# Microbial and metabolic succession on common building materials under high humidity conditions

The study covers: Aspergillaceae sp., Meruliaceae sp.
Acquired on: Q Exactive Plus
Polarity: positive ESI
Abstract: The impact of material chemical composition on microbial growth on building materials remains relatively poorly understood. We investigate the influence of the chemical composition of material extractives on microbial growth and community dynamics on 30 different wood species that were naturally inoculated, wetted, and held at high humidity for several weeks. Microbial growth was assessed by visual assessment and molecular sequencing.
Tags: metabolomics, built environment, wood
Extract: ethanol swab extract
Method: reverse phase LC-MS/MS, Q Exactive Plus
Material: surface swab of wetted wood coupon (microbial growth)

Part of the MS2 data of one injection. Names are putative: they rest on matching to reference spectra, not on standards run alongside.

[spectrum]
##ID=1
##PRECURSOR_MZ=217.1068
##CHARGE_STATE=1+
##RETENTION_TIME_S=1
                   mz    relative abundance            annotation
             155.0700                   100            C8H11O3+
             173.0806                    88            C8H13O4+
             217.1063                    62 C10H17O5+ precursor
             111.0438                    49             C6H7O2+
              83.0490                    23              C5H7O+
             101.0596                    12             C5H9O2+
             176.9842                     9
              69.0698                     8               C5H9+
             158.9734                     8
             199.0965                     7           C10H15O4+
             130.9786                     6
              96.9606                     6
             156.0734                     6
             132.9941                     6
             157.9658                     5
              89.0593                     5             C4H9O2+
             174.0839                     5
             111.1163                     5              C8H15+
Call: Ion formula C10H17O5+; adduct and structure open.

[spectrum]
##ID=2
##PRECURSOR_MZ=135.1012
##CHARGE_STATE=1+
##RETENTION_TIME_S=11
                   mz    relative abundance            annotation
              73.0647                   100              C4H9O+
              89.0595                    23             C4H9O2+
             117.0908                     5            C6H13O2+
              74.0679                     5
Call: Ion formula C6H15O3+; adduct and structure open. Likely class: Organooxygen compounds.

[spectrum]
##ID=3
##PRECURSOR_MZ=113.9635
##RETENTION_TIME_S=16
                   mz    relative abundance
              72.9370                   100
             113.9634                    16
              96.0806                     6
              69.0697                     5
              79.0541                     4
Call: No confident match or formula.

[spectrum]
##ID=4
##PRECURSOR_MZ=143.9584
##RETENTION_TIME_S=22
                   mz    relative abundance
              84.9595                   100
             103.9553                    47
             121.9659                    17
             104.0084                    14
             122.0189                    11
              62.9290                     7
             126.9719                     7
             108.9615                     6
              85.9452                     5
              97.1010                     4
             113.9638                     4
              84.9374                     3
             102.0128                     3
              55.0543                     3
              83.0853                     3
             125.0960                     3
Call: No confident match or formula.

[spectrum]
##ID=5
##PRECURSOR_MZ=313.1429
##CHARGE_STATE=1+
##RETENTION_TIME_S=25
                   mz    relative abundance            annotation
              91.0540                   100               C7H7+
             149.0230                    47             C8H5O3+
             230.8893                    13
             202.8939                     8
             174.9000                     6
              92.0574                     5
             248.8999                     4
Call: Benzyl butyl phthalate, CCCCOC(=O)c1ccccc1C(=O)OCc1ccccc1 or a close isomer (C19H20O4, [M+H]+). Likely class: Benzene and substituted derivatives.
Chance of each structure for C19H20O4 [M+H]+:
Benzyl butyl phthalate, CCCCOC(=O)c1ccccc1C(=O)OCc1ccccc1, p=47%
none of these, p=53%

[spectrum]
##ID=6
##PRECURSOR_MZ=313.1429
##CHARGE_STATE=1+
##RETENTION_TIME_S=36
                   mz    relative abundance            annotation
              91.0542                   100               C7H7+
             149.0232                    48             C8H5O3+
             230.8899                    10
             202.8945                    10
             174.8997                     7
             248.9002                     3
Call: Benzyl butyl phthalate, CCCCOC(=O)c1ccccc1C(=O)OCc1ccccc1 or a close isomer (C19H20O4, [M+H]+). Likely class: Benzene and substituted derivatives.
Chance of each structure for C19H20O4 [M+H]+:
Benzyl butyl phthalate, CCCCOC(=O)c1ccccc1C(=O)OCc1ccccc1, p=47%
none of these, p=53%

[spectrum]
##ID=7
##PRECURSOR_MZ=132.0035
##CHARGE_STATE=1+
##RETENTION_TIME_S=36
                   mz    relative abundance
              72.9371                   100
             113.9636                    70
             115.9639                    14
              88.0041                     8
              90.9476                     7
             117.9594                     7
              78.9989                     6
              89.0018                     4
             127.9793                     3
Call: No annotation.

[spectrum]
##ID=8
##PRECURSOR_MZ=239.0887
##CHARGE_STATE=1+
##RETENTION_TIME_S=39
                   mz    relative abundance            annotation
             105.0334                   100              C7H5O+
             163.0749                    77           C10H11O2+
             239.0883                    44 C10H16NaO5+ precursor
             198.0213                    28
              59.0491                    25              C3H7O+
             113.9638                    17
             137.9640                     7
             162.9697                     6
             119.0842                     5
              88.8824                     5
              91.0539                     4               C7H7+
             207.9477                     4
Call: Ion formula C10H16NaO5+; adduct and structure open. Another ion of the same compound would help confirm this.

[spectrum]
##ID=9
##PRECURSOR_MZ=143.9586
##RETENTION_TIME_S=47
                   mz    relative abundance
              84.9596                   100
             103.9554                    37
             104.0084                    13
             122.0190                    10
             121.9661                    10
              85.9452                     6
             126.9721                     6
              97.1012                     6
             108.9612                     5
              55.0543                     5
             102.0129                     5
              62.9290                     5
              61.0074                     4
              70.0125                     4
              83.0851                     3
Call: Not annotated.

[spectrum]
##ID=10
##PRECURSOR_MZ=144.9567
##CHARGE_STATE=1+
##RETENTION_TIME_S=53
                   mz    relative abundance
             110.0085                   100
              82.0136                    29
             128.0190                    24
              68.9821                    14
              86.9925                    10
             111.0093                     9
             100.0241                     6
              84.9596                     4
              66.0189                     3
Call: Unknown.

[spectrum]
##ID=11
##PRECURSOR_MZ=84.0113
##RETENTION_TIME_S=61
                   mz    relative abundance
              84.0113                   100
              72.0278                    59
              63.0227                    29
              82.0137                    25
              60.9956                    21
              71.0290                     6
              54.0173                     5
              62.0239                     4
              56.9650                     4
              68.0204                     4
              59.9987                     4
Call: Unassigned.

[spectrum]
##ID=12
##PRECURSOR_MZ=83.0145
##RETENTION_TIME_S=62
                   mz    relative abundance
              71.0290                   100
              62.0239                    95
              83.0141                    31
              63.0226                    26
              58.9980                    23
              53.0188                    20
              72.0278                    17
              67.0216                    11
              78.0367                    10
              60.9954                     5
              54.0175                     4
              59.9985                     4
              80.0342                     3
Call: Unknown.

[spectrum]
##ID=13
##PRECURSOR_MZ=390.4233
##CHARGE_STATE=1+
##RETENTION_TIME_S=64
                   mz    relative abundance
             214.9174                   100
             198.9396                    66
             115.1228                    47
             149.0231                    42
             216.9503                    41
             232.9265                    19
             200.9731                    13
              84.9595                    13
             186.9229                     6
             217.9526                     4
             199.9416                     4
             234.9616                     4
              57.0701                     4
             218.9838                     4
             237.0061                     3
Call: No annotation.

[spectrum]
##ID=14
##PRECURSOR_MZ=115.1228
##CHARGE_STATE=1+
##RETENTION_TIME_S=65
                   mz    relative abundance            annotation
             115.1228                   100  C6H15N2+ precursor
              58.0653                    33              C3H8N+
              98.0963                    15             C6H12N+
              56.9650                     7
              82.0137                     6
             113.1070                     5
              71.0290                     3
              62.0238                     3
              81.0696                     1
              70.0650                     1              C4H8N+
              84.0111                     1
              59.0684                     1
Call: Ion formula C6H15N2+; adduct and structure open.

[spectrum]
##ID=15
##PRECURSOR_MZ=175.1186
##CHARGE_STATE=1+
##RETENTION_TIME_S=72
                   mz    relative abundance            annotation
             175.1187                   100 C6H15N4O2+ precursor
              70.0651                    65              C4H8N+
             116.0704                    58 C5H10NO2+ (*CCCC(N)C(=O)O)
              60.0558                    51
             158.0921                    24          C6H12N3O2+
             130.0972                    24           C5H12N3O+
             110.0085                    10
              72.0807                     9             C4H10N+
             112.0868                     6            C5H10N3+
             112.0063                     6
             157.1079                     6           C6H13N4O+
             111.0092                     5
              84.0442                     5
             158.0805                     3
             115.0862                     3           C5H11N2O+
              84.0805                     3
             117.0737                     2
Call: Putatively Arginine (C6H14N4O2, [M+H]+): N=C(N)NCCCC(N)C(=O)O. Belongs to Organic acids and derivatives > Carboxylic acids and derivatives.

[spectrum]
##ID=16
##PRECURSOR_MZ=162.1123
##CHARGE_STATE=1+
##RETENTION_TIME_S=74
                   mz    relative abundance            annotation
             162.1121                   100 C7H16NO3+ precursor
             103.0388                    14             C4H7O3+
              84.9596                    13
              60.0809                    11             C3H10N+
             102.0912                     4            C5H12NO+
              85.0283                     4             C4H5O2+
              60.0444                     1             C2H6NO+
             145.0344                     1
             125.9860                     1
Call: Ion formula C7H16NO3+; adduct and structure open. Likely class: Organonitrogen compounds.

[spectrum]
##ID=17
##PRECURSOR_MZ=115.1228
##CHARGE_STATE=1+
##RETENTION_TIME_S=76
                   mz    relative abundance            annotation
             115.1227                   100  C6H15N2+ precursor
              58.0653                    23              C3H8N+
              70.0651                    18              C4H8N+
              98.0962                    16             C6H12N+
             113.1071                     5
              88.0754                     2
              56.9649                     2
              81.0695                     2
              69.0698                     1               C5H9+
              82.0136                     1
Call: Ion formula C6H15N2+; adduct and structure open.

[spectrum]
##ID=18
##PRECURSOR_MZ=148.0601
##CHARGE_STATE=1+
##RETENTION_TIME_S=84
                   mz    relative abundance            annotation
              84.0442                   100             C4H6NO+
             130.0496                    35            C5H8NO3+
             102.0548                    19            C4H8NO2+
             148.0601                     6 C5H10NO4+ precursor
              85.0475                     4
Call: Neutral formula C5H9NO4 ([M+H]+); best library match glutamic acid, SMILES NC(CCC(=O)O)C(=O)O. Class: Organic acids and derivatives / Carboxylic acids and derivatives.

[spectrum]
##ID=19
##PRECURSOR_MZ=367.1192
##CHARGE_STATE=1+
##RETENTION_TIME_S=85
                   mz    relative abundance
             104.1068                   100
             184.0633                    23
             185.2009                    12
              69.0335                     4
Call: Unassigned.

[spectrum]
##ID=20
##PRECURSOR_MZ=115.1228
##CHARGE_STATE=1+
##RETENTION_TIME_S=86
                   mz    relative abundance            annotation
              70.0651                   100              C4H8N+
             115.1228                    83  C6H15N2+ precursor
              58.0653                    24              C3H8N+
              98.0963                    13             C6H12N+
              88.0756                     5
             113.1069                     4
              69.0698                     4
Call: Ion C6H15N2+, likely [M+H]+ of C6H14N2; structure open.
Chance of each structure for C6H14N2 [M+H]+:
2,5-dimethylpiperazine, CC1CNC(C)CN1, p=6%
1,5-Diazacyclooctane, C1CNCCCNC1, p=4%
none of these, p=90%

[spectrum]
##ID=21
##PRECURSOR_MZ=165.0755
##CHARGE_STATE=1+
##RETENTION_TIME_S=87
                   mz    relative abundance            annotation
              69.0335                   100              C4H5O+
              85.0283                    31             C4H5O2+
              83.0490                    31              C5H7O+
             165.0754                    23  C6H13O5+ precursor
             147.0648                    21            C6H11O4+
              99.0439                    20             C5H7O2+
             111.0439                    19             C6H7O2+
              57.0337                    13              C3H5O+
             129.0545                    10             C6H9O3+
              61.0286                    10             C2H5O2+
              81.0333                     8              C5H5O+
              71.0489                     6              C4H7O+
              87.0437                     4             C4H7O2+
Call: Ion formula C6H13O5+; adduct and structure open. Likely class: Organooxygen compounds.

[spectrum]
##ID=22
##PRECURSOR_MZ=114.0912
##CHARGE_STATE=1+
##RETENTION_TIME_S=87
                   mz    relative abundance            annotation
             114.0912                   100  C6H12NO+ precursor
              58.0653                    47              C3H8N+
              98.0963                    26
              69.0699                    12               C5H9+
              79.0542                     7               C6H7+
              97.0647                     6              C6H9O+
              96.0807                     5             C6H10N+
              72.9371                     5
              69.0335                     3              C4H5O+
              73.0647                     3              C4H9O+
              55.0181                     3              C3H3O+
              67.0543                     3               C5H7+
              81.0696                     2
Call: Ion formula C6H12NO+; adduct and structure open.

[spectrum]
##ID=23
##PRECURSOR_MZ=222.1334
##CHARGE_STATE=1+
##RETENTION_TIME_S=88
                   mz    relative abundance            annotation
             222.1332                   100 C9H20NO5+ precursor
             176.1279                    74           C8H18NO3+
             130.0861                    65           C6H12NO2+
              84.0807                    37             C5H10N+
             102.0548                    18            C4H8NO2+
             149.0232                    12
             138.0549                     7            C7H8NO2+
              58.0653                     5              C3H8N+
             177.1314                     4
Call: Formula only (level 4): C9H19NO5, [M+H]+.

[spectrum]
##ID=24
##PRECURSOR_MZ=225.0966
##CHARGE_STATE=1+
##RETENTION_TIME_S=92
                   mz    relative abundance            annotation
              85.0283                   100             C4H5O2+
             115.0389                    78             C5H7O3+
              81.0334                    78              C5H5O+
              97.0283                    68             C5H5O2+
              69.0335                    49              C4H5O+
              73.0283                    46             C3H5O2+
             133.0495                    29             C5H9O4+
              57.0337                    24              C3H5O+
              61.0285                    22             C2H5O2+
             153.0543                    17             C8H9O3+
              87.0438                    16             C4H7O2+
             127.0387                    16             C6H7O3+
              91.0387                    14             C3H7O3+
             145.0496                    14             C6H9O4+
             125.0235                    11             C6H5O3+
             150.0262                    11
              99.0439                     9             C5H7O2+
             149.0235                     9
Call: Ion C8H17O7+, likely [M+H]+ of C8H16O7; structure open. Likely class: Organooxygen compounds.
Chance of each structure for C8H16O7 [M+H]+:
ethyl (2R,3S,4R,5R)-2,3,4,5,6-pentahydroxyhexanoate, CCOC(=O)C(O)C(O)C(O)C(O)CO (in silico), p=14%
3-ethylperoxy-2,4,5,6-tetrahydroxyhexanal, CCOOC(C(O)C=O)C(O)C(O)CO, p=3%
CCOCC(O)C(O)C(O)C(O)C(=O)O (in silico), p=3%
none of these, p=80%

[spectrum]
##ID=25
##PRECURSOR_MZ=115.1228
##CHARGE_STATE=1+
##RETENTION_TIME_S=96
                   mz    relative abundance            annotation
             115.1228                   100  C6H15N2+ precursor
              58.0653                    33              C3H8N+
              98.0963                    16             C6H12N+
              70.0651                    15              C4H8N+
              88.0755                     8
              69.0699                     7               C5H9+
             113.1072                     5
              75.0261                     3
              97.0647                     3
              79.0540                     3
              55.0181                     2
              73.0647                     2
              81.0697                     2
              74.0598                     2
              69.0334                     2
              56.9649                     2
              96.0803                     1
Call: Ion formula C6H15N2+; adduct and structure open.

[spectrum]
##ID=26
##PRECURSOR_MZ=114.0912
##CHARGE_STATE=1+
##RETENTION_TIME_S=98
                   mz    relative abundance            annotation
             114.0911                   100  C6H12NO+ precursor
              58.0653                    30              C3H8N+
              98.0962                    16
              69.0698                     9               C5H9+
              79.0541                     8               C6H7+
              74.0599                     6             C3H8NO+
              97.0646                     5              C6H9O+
              96.0806                     5             C6H10N+
              72.9370                     4
              69.0336                     2              C4H5O+
              55.0181                     2              C3H3O+
              73.0645                     2              C4H9O+
              67.0541                     1               C5H7+
              81.0696                     1
Call: Ion formula C6H12NO+; adduct and structure open.

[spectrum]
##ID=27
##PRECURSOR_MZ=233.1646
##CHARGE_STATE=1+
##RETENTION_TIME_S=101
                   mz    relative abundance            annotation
             105.0334                   100              C7H5O+
             233.1648                    46 C14H21N2O+ precursor
              85.0284                    21
             176.1068                    13           C11H14NO+
              74.0600                    13             C3H8NO+
             127.1228                     7            C7H15N2+
              86.0963                     4             C5H12N+
             132.1019                     4
             106.0368                     4
             173.0808                     4
             187.1438                     4
             217.1070                     3
Call: Ion C14H21N2O+, likely [M+H]+ of C14H20N2O; structure open. Likely class: Benzene and substituted derivatives.

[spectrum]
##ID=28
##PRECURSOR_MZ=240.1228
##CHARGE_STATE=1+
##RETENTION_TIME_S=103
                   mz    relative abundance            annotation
              60.0809                   100             C3H10N+
             139.0388                    81             C7H7O3+
             240.1227                    73 C12H18NO4+ precursor
             181.0493                    65             C9H9O4+
             135.0438                    45             C8H7O2+
             163.0387                    21             C9H7O3+
             111.0441                     6             C6H7O2+
             182.0534                     5
             140.0424                     4
Call: Ion formula C12H18NO4+; adduct and structure open. Likely class: Carboxylic acids and derivatives.

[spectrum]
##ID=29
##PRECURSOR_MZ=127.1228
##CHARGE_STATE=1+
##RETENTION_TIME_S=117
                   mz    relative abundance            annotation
             127.1227                   100  C7H15N2+ precursor
              81.0697                    66               C6H9+
              84.0806                    50             C5H10N+
             109.1010                    33
             112.0992                    30
              83.0854                    29              C6H11+
             109.0644                    27
              81.0334                    21
              70.0651                    20              C4H8N+
             109.0283                    16
              79.0542                    15
              67.0542                    15               C5H7+
              67.9348                    15
              55.0544                    13               C4H7+
              58.0651                     7              C3H8N+
              82.0137                     7
              69.0335                     6
              66.0044                     6
Call: Ion formula C7H15N2+; adduct and structure open.
